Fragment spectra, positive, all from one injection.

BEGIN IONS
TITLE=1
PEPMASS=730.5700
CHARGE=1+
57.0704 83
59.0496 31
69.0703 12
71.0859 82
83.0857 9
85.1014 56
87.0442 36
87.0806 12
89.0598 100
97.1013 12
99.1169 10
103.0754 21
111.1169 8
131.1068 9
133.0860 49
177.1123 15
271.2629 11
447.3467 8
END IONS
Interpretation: Ion C37H80NO12+, likely [M+NH4]+ of C37H76O12; structure open. Likely class: Organooxygen compounds. Eluted at 343 s.
Annotated peaks: m/z 271.2629 C17H35O2+ | m/z 177.1123 C8H17O4+ | m/z 131.1068 C7H15O2+ | m/z 111.1169 C8H15+ | m/z 103.0754 C5H11O2+ | m/z 99.1169 C7H15+ | m/z 97.1013 C7H13+ | m/z 89.0598 C4H9O2+ | m/z 87.0806 C5H11O+ | m/z 87.0442 C4H7O2+ | m/z 85.1014 C6H13+ | m/z 83.0857 C6H11+ | m/z 71.0859 C5H11+ | m/z 69.0703 C5H9+ | m/z 59.0496 C3H7O+ | m/z 57.0704 C4H9+
Chance of each structure for C37H76O12 [M+NH4]+: CCCCCCCCCCCCOCC(C)OCC(C)OCC(C)OCCOCCOCCOCCOCCOCCOCCOCCO (in silico): 0.12 | CCCCCCCCCCCCCCCOCCOCCOCCOCCOCCOCCOCCOCCOCCOCCOCCO: 0.06 | none of these: 0.82

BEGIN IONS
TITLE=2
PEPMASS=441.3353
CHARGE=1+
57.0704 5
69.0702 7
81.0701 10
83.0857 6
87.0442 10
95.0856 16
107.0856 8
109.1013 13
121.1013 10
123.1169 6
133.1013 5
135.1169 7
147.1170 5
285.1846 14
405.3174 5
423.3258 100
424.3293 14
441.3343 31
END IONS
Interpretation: The ion is C29H45O3+. Eluted at 344 s.
Annotated peaks: m/z 441.3343 C29H45O3+ (precursor) | m/z 423.3258 C29H43O2+ (loss of H2O) | m/z 405.3174 C29H41O+ (loss of 2 H2O) | m/z 285.1846 C19H25O2+ (loss of C10H20O) | m/z 147.1170 C11H15+ | m/z 135.1169 C10H15+ | m/z 123.1169 C9H15+ | m/z 109.1013 C8H13+ | m/z 107.0856 C8H11+ | m/z 95.0856 C7H11+ | m/z 87.0442 C4H7O2+ | m/z 83.0857 C6H11+ | m/z 81.0701 C6H9+ | m/z 69.0702 C5H9+ | m/z 57.0704 C4H9+

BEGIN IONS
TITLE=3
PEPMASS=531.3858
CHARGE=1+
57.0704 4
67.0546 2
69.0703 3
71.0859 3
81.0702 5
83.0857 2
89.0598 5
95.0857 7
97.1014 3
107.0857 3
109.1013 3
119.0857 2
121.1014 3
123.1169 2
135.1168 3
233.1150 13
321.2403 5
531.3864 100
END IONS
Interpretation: Ion C27H56NaO8+, likely [M+Na]+ of C27H56O8; structure open. Likely class: Organooxygen compounds. This ion alone may not settle the call. Eluted at 334 s.
Annotated peaks: m/z 531.3864 C27H56NaO8+ (precursor) | m/z 135.1168 C10H15+ | m/z 123.1169 C9H15+ | m/z 119.0857 C9H11+ | m/z 109.1013 C8H13+ | m/z 107.0857 C8H11+ | m/z 97.1014 C7H13+ | m/z 95.0857 C7H11+ | m/z 83.0857 C6H11+ | m/z 81.0702 C6H9+ | m/z 71.0859 C5H11+ | m/z 69.0703 C5H9+ | m/z 67.0546 C5H7+ | m/z 57.0704 C4H9+

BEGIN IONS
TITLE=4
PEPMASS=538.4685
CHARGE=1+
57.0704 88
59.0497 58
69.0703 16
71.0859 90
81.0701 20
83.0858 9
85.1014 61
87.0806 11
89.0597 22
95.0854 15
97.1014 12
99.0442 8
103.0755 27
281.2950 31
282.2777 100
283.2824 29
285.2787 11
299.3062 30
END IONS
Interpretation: The ion is C29H64NO7+. Eluted at 361 s.
Annotated peaks: m/z 285.2787 C18H37O2+ | m/z 282.2777 C18H36NO+ | m/z 103.0755 C5H11O2+ | m/z 99.0442 C5H7O2+ | m/z 97.1014 C7H13+ | m/z 95.0854 C7H11+ | m/z 87.0806 C5H11O+ | m/z 85.1014 C6H13+ | m/z 83.0858 C6H11+ | m/z 81.0701 C6H9+ | m/z 71.0859 C5H11+ | m/z 69.0703 C5H9+ | m/z 59.0497 C3H7O+ | m/z 57.0704 C4H9+

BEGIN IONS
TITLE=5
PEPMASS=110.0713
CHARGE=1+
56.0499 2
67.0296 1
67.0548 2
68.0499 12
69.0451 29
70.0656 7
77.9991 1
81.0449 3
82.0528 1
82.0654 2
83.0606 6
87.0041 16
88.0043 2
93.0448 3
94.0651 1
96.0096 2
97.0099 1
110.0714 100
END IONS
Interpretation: The ion is C5H8N3+. Eluted at 360 s.
Annotated peaks: m/z 110.0714 C5H8N3+ (precursor) | m/z 93.0448 C5H5N2+ (loss of NH3) | m/z 83.0606 C4H7N2+ (loss of HCN) | m/z 81.0449 C4H5N2+ (loss of CH3N) | m/z 70.0656 C4H8N+ (loss of CN2) | m/z 69.0451 C3H5N2+ (loss of C2H3N) | m/z 68.0499 C4H6N+ (loss of CH2N2) | m/z 56.0499 C3H6N+ (loss of C2H2N2)

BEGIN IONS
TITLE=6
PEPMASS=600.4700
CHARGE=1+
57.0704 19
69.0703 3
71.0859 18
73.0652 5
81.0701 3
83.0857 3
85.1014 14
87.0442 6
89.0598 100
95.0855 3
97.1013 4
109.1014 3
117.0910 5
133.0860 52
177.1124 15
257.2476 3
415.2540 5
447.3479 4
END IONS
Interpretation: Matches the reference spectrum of Polidocanol. Formula C30H62O10, ion [M+NH4]+, structure O(CCO)CCOCCOCCOCCOCCOCCOCCOCCOCCCCCCCCCCCC. The spectrum does not place double bonds or branches. Eluted at 326 s.
Annotated peaks: m/z 415.2540 C18H39O10+ (loss of C12H27N) | m/z 257.2476 C16H33O2+ | m/z 177.1124 C8H17O4+ | m/z 117.0910 C6H13O2+ | m/z 97.1013 C7H13+ | m/z 89.0598 C4H9O2+ | m/z 87.0442 C4H7O2+ | m/z 85.1014 C6H13+ | m/z 83.0857 C6H11+ | m/z 73.0652 C4H9O+ | m/z 71.0859 C5H11+ | m/z 69.0703 C5H9+ | m/z 57.0704 C4H9+

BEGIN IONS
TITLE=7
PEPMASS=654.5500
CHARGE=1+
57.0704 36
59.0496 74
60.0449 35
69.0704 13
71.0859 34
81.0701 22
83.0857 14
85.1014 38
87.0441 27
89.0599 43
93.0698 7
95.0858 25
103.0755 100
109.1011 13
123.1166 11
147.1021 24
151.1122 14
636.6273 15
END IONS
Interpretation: The ion is C35H76NO9+. Eluted at 385 s.
Annotated peaks: m/z 151.1122 C10H15O+ | m/z 147.1021 C7H15O3+ | m/z 123.1166 C9H15+ | m/z 109.1011 C8H13+ | m/z 103.0755 C5H11O2+ | m/z 95.0858 C7H11+ | m/z 93.0698 C7H9+ | m/z 87.0441 C4H7O2+ | m/z 85.1014 C6H13+ | m/z 83.0857 C6H11+ | m/z 81.0701 C6H9+ | m/z 71.0859 C5H11+ | m/z 69.0704 C5H9+ | m/z 59.0496 C3H7O+ | m/z 57.0704 C4H9+

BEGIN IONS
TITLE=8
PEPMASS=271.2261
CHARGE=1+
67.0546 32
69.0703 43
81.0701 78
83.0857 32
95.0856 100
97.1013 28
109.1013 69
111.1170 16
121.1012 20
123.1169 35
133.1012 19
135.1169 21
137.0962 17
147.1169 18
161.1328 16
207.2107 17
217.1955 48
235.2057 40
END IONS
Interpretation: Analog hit: Neodihydroprotolichesterinic acid | CC1C(=O)OC(CCCCCCCCCC(C)(C)C)C1C(=O)O | [M+H]+ | delta -56.0262 | -C3H4O. (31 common, 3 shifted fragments) So [M+H]+ of C16H30O3. The scaffold is a hypothesis. Eluted at 321 s.
Annotated peaks: m/z 235.2057 C16H27O+ (loss of 2 H2O) | m/z 217.1955 C16H25+ (loss of 3 H2O) | m/z 207.2107 C15H27+ (loss of CH2O2 + H2O) | m/z 147.1169 C11H15+ (loss of C5H16O3) | m/z 137.0962 C9H13O+ (loss of C7H18O2) | m/z 135.1169 C10H15+ (loss of C6H16O3) | m/z 123.1169 C9H15+ (loss of C7H16O3) | m/z 111.1170 C8H15+ (loss of C8H16O3) | m/z 109.1013 C8H13+ (loss of C8H18O3) | m/z 97.1013 C7H13+ (loss of C9H18O3) | m/z 95.0856 C7H11+ (loss of C9H20O3) | m/z 83.0857 C6H11+ (loss of C10H20O3) | m/z 81.0701 C6H9+ (loss of C10H22O3) | m/z 69.0703 C5H9+ | m/z 67.0546 C5H7+

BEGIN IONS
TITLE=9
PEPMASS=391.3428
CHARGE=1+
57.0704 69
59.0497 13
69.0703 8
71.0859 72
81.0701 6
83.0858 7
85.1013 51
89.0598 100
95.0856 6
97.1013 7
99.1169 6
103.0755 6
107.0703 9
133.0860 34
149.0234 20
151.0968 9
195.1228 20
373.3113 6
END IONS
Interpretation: Level 3: related to the [M+H]+ ion of 3,6,9,12-Tetraoxatetracosan-1-ol, CCCCCCCCCCCCOCCOCCOCCOCCO, with +C2H4 (+28.0313 Da). (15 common, 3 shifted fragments) Ion C22H47O5+, neutral C22H46O5. Likely change: C2H4 more (chain two carbons longer, or two methyls). The link is tentative. Eluted at 343 s.
Annotated peaks: m/z 195.1228 C8H19O5+ (loss of C14H28) | m/z 151.0968 C6H15O4+ | m/z 107.0703 C4H11O3+ | m/z 99.1169 C7H15+ | m/z 97.1013 C7H13+ | m/z 85.1013 C6H13+ | m/z 83.0858 C6H11+ | m/z 71.0859 C5H11+ | m/z 69.0703 C5H9+ | m/z 57.0704 C4H9+

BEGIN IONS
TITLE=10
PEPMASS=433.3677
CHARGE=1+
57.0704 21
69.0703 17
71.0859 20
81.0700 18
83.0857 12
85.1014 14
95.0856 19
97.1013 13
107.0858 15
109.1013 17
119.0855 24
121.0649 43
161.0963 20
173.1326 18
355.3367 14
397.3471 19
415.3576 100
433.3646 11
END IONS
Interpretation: The ion is C28H49O3+. This ion alone may not settle the call. Eluted at 362 s.
Annotated peaks: m/z 433.3646 C28H49O3+ (precursor) | m/z 415.3576 C28H47O2+ (loss of H2O) | m/z 397.3471 C28H45O+ (loss of 2 H2O) | m/z 355.3367 C26H43+ (loss of C2H6O3) | m/z 173.1326 C13H17+ | m/z 161.0963 C11H13O+ | m/z 121.0649 C8H9O+ | m/z 119.0855 C9H11+ | m/z 109.1013 C8H13+ | m/z 107.0858 C8H11+ | m/z 97.1013 C7H13+ | m/z 95.0856 C7H11+ | m/z 85.1014 C6H13+ | m/z 83.0857 C6H11+ | m/z 81.0700 C6H9+ | m/z 71.0859 C5H11+ | m/z 69.0703 C5H9+ | m/z 57.0704 C4H9+

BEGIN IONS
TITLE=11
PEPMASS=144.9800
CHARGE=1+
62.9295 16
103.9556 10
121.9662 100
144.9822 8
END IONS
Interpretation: Not annotated. Eluted at 356 s.

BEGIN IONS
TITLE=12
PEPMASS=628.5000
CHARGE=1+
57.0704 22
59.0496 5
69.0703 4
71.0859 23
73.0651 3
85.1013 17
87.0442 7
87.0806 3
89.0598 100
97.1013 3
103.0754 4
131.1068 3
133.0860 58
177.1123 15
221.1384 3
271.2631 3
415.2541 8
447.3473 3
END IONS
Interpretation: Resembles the [M+NH4]+ spectrum of Polidocanol (CCCCCCCCCCCCOCCOCCOCCOCCOCCOCCOCCOCCOCCO, m/z 600.4681); the precursor differs by +C2H4. 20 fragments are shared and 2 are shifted. Likely C32H66O10, observed as [M+NH4]+. Likely change: C2H4 more (chain two carbons longer, or two methyls). The scaffold is a hypothesis. Eluted at 338 s.
Annotated peaks: m/z 415.2541 C18H39O10+ | m/z 221.1384 C10H21O5+ | m/z 177.1123 C8H17O4+ | m/z 97.1013 C7H13+ | m/z 89.0598 C4H9O2+ | m/z 87.0442 C4H7O2+ | m/z 85.1013 C6H13+ | m/z 73.0651 C4H9O+ | m/z 71.0859 C5H11+ | m/z 69.0703 C5H9+ | m/z 57.0704 C4H9+

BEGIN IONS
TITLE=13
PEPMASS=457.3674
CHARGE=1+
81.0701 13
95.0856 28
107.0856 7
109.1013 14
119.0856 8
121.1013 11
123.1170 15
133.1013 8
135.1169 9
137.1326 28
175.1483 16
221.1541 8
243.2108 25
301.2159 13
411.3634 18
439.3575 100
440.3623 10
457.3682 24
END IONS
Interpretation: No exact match. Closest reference: Maslinic acid, CC1(C)CCC2(C(=O)O)CCC3(C)C(=CCC4C5(C)CC(O)C(O)C(C)(C)C5CCC43C)C2C1 ([M+H-H2O]+ 455.3520), shifted by +2.0157 (+H2). (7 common, 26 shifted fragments) That gives C30H49O3+. Treat the relationship as a lead only. Eluted at 360 s.
Annotated peaks: m/z 457.3682 C30H49O3+ (precursor) | m/z 439.3575 C30H47O2+ (loss of H2O) | m/z 411.3634 C29H47O+ (loss of CH2O2) | m/z 301.2159 C20H29O2+ (loss of C10H20O) | m/z 243.2108 C18H27+ | m/z 175.1483 C13H19+ | m/z 137.1326 C10H17+ | m/z 135.1169 C10H15+ | m/z 123.1170 C9H15+ | m/z 119.0856 C9H11+ | m/z 109.1013 C8H13+ | m/z 107.0856 C8H11+ | m/z 95.0856 C7H11+ | m/z 81.0701 C6H9+

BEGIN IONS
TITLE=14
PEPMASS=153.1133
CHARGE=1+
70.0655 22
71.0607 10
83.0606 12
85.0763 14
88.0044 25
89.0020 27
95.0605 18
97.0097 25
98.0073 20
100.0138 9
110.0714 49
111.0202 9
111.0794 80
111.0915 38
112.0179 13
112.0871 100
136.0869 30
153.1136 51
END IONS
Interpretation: The ion is C7H13N4+. Eluted at 368 s.
Annotated peaks: m/z 153.1136 C7H13N4+ (precursor) | m/z 136.0869 C7H10N3+ (loss of NH3) | m/z 112.0871 C5H10N3+ (loss of C2H3N) | m/z 111.0915 C6H11N2+ (loss of CH2N2) | m/z 110.0714 C5H8N3+ (loss of C2H5N) | m/z 95.0605 C5H7N2+ (loss of C2H6N2) | m/z 85.0763 C4H9N2+ (loss of C3H4N2) | m/z 83.0606 C4H7N2+ (loss of C3H6N2) | m/z 71.0607 C3H7N2+ (loss of C4H6N2) | m/z 70.0655 C4H8N+ (loss of C3H5N3)

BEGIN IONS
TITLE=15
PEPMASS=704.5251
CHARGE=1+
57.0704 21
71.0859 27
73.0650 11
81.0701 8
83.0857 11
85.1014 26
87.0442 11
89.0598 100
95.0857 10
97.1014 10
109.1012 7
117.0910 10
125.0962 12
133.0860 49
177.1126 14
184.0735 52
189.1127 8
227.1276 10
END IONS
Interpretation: phosphatidylcholine; PC 30:1; C38H74NO8P; [M+H]+. Eluted at 310 s.
Annotated peaks: m/z 227.1276 C12H19O4+ | m/z 189.1127 C9H17O4+ | m/z 184.0735 C5H15NO4P+ | m/z 117.0910 C6H13O2+ | m/z 109.1012 C8H13+ | m/z 97.1014 C7H13+ | m/z 95.0857 C7H11+ | m/z 87.0442 C4H7O2+ | m/z 85.1014 C6H13+ | m/z 83.0857 C6H11+ | m/z 81.0701 C6H9+ | m/z 73.0650 C4H9O+ | m/z 71.0859 C5H11+ | m/z 57.0704 C4H9+

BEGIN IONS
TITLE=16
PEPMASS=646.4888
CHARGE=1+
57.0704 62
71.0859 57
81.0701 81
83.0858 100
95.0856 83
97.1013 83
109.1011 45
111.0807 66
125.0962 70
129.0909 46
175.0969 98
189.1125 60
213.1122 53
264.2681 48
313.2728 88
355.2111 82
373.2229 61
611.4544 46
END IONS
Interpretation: The ion is C35H68NO9+. Likely class: Fatty Acyls. Eluted at 356 s.
Annotated peaks: m/z 611.4544 C35H63O8+ (loss of H2O + NH3) | m/z 373.2229 C19H33O7+ | m/z 355.2111 C19H31O6+ | m/z 313.2728 C19H37O3+ | m/z 264.2681 C18H34N+ | m/z 213.1122 C11H17O4+ | m/z 189.1125 C9H17O4+ | m/z 175.0969 C8H15O4+ | m/z 129.0909 C7H13O2+ | m/z 111.0807 C7H11O+ | m/z 109.1011 C8H13+ | m/z 97.1013 C7H13+ | m/z 95.0856 C7H11+ | m/z 83.0858 C6H11+ | m/z 81.0701 C6H9+ | m/z 71.0859 C5H11+ | m/z 57.0704 C4H9+

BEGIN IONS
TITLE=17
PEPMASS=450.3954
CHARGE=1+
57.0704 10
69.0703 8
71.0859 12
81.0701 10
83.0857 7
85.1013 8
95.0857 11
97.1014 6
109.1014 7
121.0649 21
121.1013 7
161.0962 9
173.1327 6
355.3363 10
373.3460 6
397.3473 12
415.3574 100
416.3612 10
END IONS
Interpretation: Ion C28H52NO3+, likely [M+NH4]+ of C28H48O3; structure open. Eluted at 359 s.
Annotated peaks: m/z 415.3574 C28H47O2+ (loss of H2O + NH3) | m/z 397.3473 C28H45O+ (loss of 2 H2O + NH3) | m/z 373.3460 C26H45O+ (loss of C2H7NO2) | m/z 355.3363 C26H43+ (loss of C2H9NO3) | m/z 173.1327 C13H17+ | m/z 161.0962 C11H13O+ | m/z 121.0649 C8H9O+ | m/z 109.1014 C8H13+ | m/z 97.1014 C7H13+ | m/z 95.0857 C7H11+ | m/z 85.1013 C6H13+ | m/z 83.0857 C6H11+ | m/z 81.0701 C6H9+ | m/z 71.0859 C5H11+ | m/z 69.0703 C5H9+ | m/z 57.0704 C4H9+

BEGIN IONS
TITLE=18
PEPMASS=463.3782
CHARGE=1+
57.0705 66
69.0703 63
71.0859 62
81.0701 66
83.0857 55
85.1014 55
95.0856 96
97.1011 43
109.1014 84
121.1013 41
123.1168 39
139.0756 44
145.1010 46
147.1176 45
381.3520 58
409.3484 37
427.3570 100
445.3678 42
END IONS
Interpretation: Ion C29H51O4+, likely [M+H]+ of C29H50O4; structure open. Eluted at 364 s.
Annotated peaks: m/z 445.3678 C29H49O3+ (loss of H2O) | m/z 427.3570 C29H47O2+ (loss of 2 H2O) | m/z 409.3484 C29H45O+ (loss of 3 H2O) | m/z 381.3520 C28H45+ (loss of CH6O4) | m/z 147.1176 C11H15+ | m/z 145.1010 C11H13+ | m/z 139.0756 C8H11O2+ | m/z 123.1168 C9H15+ | m/z 109.1014 C8H13+ | m/z 97.1011 C7H13+ | m/z 95.0856 C7H11+ | m/z 85.1014 C6H13+ | m/z 83.0857 C6H11+ | m/z 81.0701 C6H9+ | m/z 71.0859 C5H11+ | m/z 69.0703 C5H9+ | m/z 57.0705 C4H9+

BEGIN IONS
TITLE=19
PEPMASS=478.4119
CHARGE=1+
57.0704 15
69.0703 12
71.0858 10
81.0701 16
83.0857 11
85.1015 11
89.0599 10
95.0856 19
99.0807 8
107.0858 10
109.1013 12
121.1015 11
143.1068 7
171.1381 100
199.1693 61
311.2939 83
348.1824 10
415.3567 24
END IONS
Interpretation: Ion C26H56NO6+, likely [M+NH4]+ of C26H52O6; structure open. Likely class: Fatty Acyls. Eluted at 359 s.
Annotated peaks: m/z 199.1693 C12H23O2+ | m/z 171.1381 C10H19O2+ | m/z 143.1068 C8H15O2+ | m/z 109.1013 C8H13+ | m/z 107.0858 C8H11+ | m/z 99.0807 C6H11O+ | m/z 95.0856 C7H11+ | m/z 85.1015 C6H13+ | m/z 83.0857 C6H11+ | m/z 81.0701 C6H9+ | m/z 71.0858 C5H11+ | m/z 69.0703 C5H9+ | m/z 57.0704 C4H9+
Chance of each structure for C26H52O6 [M+NH4]+: 2-[2-[2-(2-octoxyethoxy)ethoxy]ethoxy]ethyl decanoate, CCCCCCCCCC(=O)OCCOCCOCCOCCOCCCCCCCC: 0.07 | 2-[2-[2-(2-hydroxyethoxy)ethoxy]ethoxy]ethyl octadecanoate, CCCCCCCCCCCCCCCCCC(=O)OCCOCCOCCOCCO: 0.06 | 2-[2-[2-(2-decoxyethoxy)ethoxy]ethoxy]ethyl octanoate, CCCCCCCCCCOCCOCCOCCOCCOC(=O)CCCCCCC: 0.04 | none of these: 0.83

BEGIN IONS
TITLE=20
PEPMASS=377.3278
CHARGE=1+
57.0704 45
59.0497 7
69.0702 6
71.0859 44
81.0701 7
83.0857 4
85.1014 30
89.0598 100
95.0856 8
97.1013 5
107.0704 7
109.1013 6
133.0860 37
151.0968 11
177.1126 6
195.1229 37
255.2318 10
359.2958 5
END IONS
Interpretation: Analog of 3,6,9,12-Tetraoxatetracosan-1-ol (CCCCCCCCCCCCOCCOCCOCCOCCO); mass difference +14.0157, +CH2. 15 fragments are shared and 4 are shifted. That gives C21H44O5 ([M+H]+). Suggests one more CH2 (methylated form or homolog). The link is tentative. Eluted at 336 s.
Annotated peaks: m/z 195.1229 C8H19O5+ (loss of C13H26) | m/z 151.0968 C6H15O4+ | m/z 107.0704 C4H11O3+ | m/z 97.1013 C7H13+ | m/z 85.1014 C6H13+ | m/z 83.0857 C6H11+ | m/z 71.0859 C5H11+ | m/z 69.0702 C5H9+ | m/z 59.0497 C3H7O+ | m/z 57.0704 C4H9+

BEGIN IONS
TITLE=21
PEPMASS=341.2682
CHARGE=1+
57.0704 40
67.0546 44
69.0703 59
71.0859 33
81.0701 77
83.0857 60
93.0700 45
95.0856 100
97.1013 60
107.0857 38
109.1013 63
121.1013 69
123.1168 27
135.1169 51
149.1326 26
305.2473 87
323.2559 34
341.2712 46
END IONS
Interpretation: The ion is C20H37O4+. Eluted at 324 s.
Annotated peaks: m/z 341.2712 C20H37O4+ (precursor) | m/z 305.2473 C20H33O2+ (loss of 2 H2O) | m/z 149.1326 C11H17+ (loss of C9H20O4) | m/z 135.1169 C10H15+ | m/z 123.1168 C9H15+ | m/z 109.1013 C8H13+ | m/z 107.0857 C8H11+ | m/z 97.1013 C7H13+ | m/z 95.0856 C7H11+ | m/z 93.0700 C7H9+ | m/z 83.0857 C6H11+ | m/z 81.0701 C6H9+ | m/z 71.0859 C5H11+ | m/z 69.0703 C5H9+ | m/z 67.0546 C5H7+ | m/z 57.0704 C4H9+

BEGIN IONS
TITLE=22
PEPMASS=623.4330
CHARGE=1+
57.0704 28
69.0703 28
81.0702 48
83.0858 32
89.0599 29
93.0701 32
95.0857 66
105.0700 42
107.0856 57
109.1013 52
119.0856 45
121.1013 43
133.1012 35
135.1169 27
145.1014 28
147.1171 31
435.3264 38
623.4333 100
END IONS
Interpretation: The ion is C39H59O6+. Eluted at 329 s.
Annotated peaks: m/z 623.4333 C39H59O6+ (precursor) | m/z 435.3264 C30H43O2+ (loss of C9H16O4) | m/z 147.1171 C11H15+ | m/z 145.1014 C11H13+ | m/z 135.1169 C10H15+ | m/z 119.0856 C9H11+ | m/z 109.1013 C8H13+ | m/z 107.0856 C8H11+ | m/z 105.0700 C8H9+ | m/z 95.0857 C7H11+ | m/z 93.0701 C7H9+ | m/z 83.0858 C6H11+ | m/z 81.0702 C6H9+ | m/z 69.0703 C5H9+ | m/z 57.0704 C4H9+

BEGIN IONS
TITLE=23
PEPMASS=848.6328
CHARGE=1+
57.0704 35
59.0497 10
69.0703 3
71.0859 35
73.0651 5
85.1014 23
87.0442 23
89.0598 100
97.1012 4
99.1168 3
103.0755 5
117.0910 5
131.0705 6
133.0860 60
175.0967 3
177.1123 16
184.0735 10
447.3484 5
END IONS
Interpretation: Ion C42H90NO15+, likely [M+NH4]+ of C42H86O15; structure open. Likely class: Organooxygen compounds. Eluted at 338 s.
Annotated peaks: m/z 447.3484 C28H47O4+ | m/z 184.0735 C9H12O4+• | m/z 177.1123 C8H17O4+ | m/z 131.0705 C6H11O3+ | m/z 117.0910 C6H13O2+ | m/z 103.0755 C5H11O2+ | m/z 89.0598 C4H9O2+ | m/z 87.0442 C4H7O2+ | m/z 85.1014 C6H13+ | m/z 73.0651 C4H9O+ | m/z 71.0859 C5H11+ | m/z 59.0497 C3H7O+ | m/z 57.0704 C4H9+
Chance of each structure for C42H86O15 [M+NH4]+: CCCCCCCCCCCCCCOCCOCCOCCOCCOCCOCCOCCOCCOCCOCCOCCOCCOCCOCCO: 0.30 | none of these: 0.70

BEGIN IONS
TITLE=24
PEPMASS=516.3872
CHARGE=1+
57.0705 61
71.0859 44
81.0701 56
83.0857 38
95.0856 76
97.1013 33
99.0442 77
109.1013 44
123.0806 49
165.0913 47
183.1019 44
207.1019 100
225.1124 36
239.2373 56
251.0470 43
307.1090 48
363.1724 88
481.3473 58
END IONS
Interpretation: Ion C28H54NO7+, likely [M+NH4]+ of C28H50O7; structure open. Eluted at 350 s.
Annotated peaks: m/z 239.2373 C16H31O+ | m/z 225.1124 C12H17O4+ | m/z 207.1019 C12H15O3+ | m/z 183.1019 C10H15O3+ | m/z 165.0913 C10H13O2+ | m/z 109.1013 C8H13+ | m/z 99.0442 C5H7O2+ | m/z 97.1013 C7H13+ | m/z 95.0856 C7H11+ | m/z 83.0857 C6H11+ | m/z 81.0701 C6H9+ | m/z 71.0859 C5H11+ | m/z 57.0705 C4H9+

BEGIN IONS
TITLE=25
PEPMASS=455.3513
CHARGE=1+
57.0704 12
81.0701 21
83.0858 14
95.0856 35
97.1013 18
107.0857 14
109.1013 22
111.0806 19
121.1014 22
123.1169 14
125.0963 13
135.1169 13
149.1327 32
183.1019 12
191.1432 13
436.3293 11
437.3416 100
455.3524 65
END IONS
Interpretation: The ion is C30H47O3+. Eluted at 350 s.
Annotated peaks: m/z 455.3524 C30H47O3+ (precursor) | m/z 437.3416 C30H45O2+ (loss of H2O) | m/z 191.1432 C13H19O+ | m/z 183.1019 C10H15O3+ | m/z 149.1327 C11H17+ | m/z 135.1169 C10H15+ | m/z 123.1169 C9H15+ | m/z 111.0806 C7H11O+ | m/z 109.1013 C8H13+ | m/z 107.0857 C8H11+ | m/z 97.1013 C7H13+ | m/z 95.0856 C7H11+ | m/z 83.0858 C6H11+ | m/z 81.0701 C6H9+ | m/z 57.0704 C4H9+

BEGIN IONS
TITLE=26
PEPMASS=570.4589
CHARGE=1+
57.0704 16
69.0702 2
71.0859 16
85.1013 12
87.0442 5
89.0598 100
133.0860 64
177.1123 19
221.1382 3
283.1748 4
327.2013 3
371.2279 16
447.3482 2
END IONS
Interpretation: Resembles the [M+NH4]+ spectrum of Polidocanol (CCCCCCCCCCCCOCCOCCOCCOCCOCCOCCOCCOCCOCCO, m/z 600.4681); the precursor differs by -CH2O. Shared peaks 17, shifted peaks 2. Likely C29H60O9, observed as [M+NH4]+. The formula is firmer than the structure. Eluted at 334 s.
Annotated peaks: m/z 327.2013 C14H31O8+ | m/z 283.1748 C12H27O7+ | m/z 221.1382 C10H21O5+ | m/z 177.1123 C8H17O4+ | m/z 89.0598 C4H9O2+ | m/z 87.0442 C4H7O2+ | m/z 85.1013 C6H13+ | m/z 71.0859 C5H11+ | m/z 69.0702 C5H9+ | m/z 57.0704 C4H9+

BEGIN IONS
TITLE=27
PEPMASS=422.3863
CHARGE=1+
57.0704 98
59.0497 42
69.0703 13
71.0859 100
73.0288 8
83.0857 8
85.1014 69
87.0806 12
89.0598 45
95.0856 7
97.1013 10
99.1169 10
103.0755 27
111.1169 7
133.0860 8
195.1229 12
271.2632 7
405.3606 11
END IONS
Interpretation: Ion C23H52NO5+, likely [M+NH4]+ of C23H48O5; structure open. Likely class: Organooxygen compounds. Eluted at 348 s.
Annotated peaks: m/z 195.1229 C8H19O5+ | m/z 111.1169 C8H15+ | m/z 103.0755 C5H11O2+ | m/z 99.1169 C7H15+ | m/z 97.1013 C7H13+ | m/z 95.0856 C7H11+ | m/z 87.0806 C5H11O+ | m/z 85.1014 C6H13+ | m/z 83.0857 C6H11+ | m/z 73.0288 C3H5O2+ | m/z 71.0859 C5H11+ | m/z 69.0703 C5H9+ | m/z 59.0497 C3H7O+ | m/z 57.0704 C4H9+

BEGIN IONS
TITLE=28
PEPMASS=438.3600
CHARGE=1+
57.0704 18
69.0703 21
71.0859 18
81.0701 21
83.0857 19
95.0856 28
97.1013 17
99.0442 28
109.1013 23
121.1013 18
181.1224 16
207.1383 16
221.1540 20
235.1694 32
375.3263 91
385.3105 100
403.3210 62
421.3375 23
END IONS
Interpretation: Ion C26H48NO4+, likely [M+NH4]+ of C26H44O4; structure open. Eluted at 345 s.
Annotated peaks: m/z 403.3210 C26H43O3+ (loss of H2O + NH3) | m/z 385.3105 C26H41O2+ (loss of 2 H2O + NH3) | m/z 375.3263 C25H43O2+ (loss of CH5NO2) | m/z 235.1694 C15H23O2+ | m/z 221.1540 C14H21O2+ | m/z 207.1383 C13H19O2+ | m/z 181.1224 C11H17O2+ | m/z 109.1013 C8H13+ | m/z 99.0442 C5H7O2+ | m/z 97.1013 C7H13+ | m/z 95.0856 C7H11+ | m/z 83.0857 C6H11+ | m/z 81.0701 C6H9+ | m/z 71.0859 C5H11+ | m/z 69.0703 C5H9+ | m/z 57.0704 C4H9+

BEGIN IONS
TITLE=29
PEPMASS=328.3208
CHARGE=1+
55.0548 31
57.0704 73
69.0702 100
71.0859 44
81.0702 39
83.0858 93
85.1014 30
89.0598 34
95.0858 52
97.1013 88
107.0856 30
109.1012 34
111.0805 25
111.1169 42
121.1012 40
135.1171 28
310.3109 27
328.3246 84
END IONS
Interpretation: No confident match or formula. Eluted at 355 s.

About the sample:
Organism or sample type: Homo sapiens
Mass spectrometer: Q Exactive
Clinical group: healthy
Material: anal region
Extract: ethanol-water (9:1)
Method: C18 positive ESI, Q Exactive
Project: Amerindians UrbanizationGradient
Repository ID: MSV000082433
